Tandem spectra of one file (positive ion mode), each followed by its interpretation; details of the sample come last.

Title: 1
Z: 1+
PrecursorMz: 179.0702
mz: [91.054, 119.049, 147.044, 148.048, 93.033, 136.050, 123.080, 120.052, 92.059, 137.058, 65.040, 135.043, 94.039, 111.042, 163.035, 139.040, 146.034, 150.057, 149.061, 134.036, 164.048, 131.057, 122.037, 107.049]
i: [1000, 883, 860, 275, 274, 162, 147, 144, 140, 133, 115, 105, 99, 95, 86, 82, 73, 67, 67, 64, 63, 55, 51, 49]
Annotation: The ion is C10H11O3+. This ion alone may not settle the call. Eluted at 0.4 min.

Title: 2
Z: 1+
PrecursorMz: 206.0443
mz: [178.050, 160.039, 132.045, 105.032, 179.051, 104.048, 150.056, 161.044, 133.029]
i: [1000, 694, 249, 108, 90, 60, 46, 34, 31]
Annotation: [M+H]+ of xanthurenic acid (C10H7NO4); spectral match. O=C(O)c1cc(=O)c2cccc(O)c2[nH]1. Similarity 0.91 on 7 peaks. Eluted at 0.7 min.

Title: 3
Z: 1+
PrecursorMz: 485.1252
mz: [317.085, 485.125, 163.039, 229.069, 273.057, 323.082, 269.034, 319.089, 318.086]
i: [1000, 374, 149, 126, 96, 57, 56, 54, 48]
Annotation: Likely formula C19H26O13 ([M+Na]+, ion C19H26NaO13+). Eluted at 1.4 min.

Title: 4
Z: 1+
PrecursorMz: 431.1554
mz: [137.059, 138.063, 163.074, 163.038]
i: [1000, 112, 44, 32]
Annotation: The ion is C19H27O11+. Eluted at 1.9 min.

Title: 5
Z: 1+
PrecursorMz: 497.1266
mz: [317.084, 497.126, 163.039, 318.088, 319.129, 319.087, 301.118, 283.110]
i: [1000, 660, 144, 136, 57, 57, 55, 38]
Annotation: Likely formula C20H26O13 ([M+Na]+, ion C20H26NaO13+). Eluted at 2.0 min.
Candidates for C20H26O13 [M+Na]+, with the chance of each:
Caffeic acid [apiosyl-(1->6)-glucosyl] ester, O=C(C=Cc1ccc(O)c(O)c1)OC1OC(COC2OCC(O)(CO)C2O)C(O)C(O)C1O (0.09)
O=C(C=Cc1ccc(O)c(O)c1)OC1OC(COC2OCC(O)C(O)C2O)C(O)C(O)C1O (in silico) (0.04)
not listed (0.87)

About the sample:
Source given for the study: food metagenome
MS platform: maXis
Preparation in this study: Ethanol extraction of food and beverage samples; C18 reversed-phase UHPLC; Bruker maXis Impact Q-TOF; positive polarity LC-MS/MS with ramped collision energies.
Material: food and beverage
Method: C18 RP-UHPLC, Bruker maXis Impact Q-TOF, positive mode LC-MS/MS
Extract: ethanol
Study: Global Foodomics dataset 3500
Accession: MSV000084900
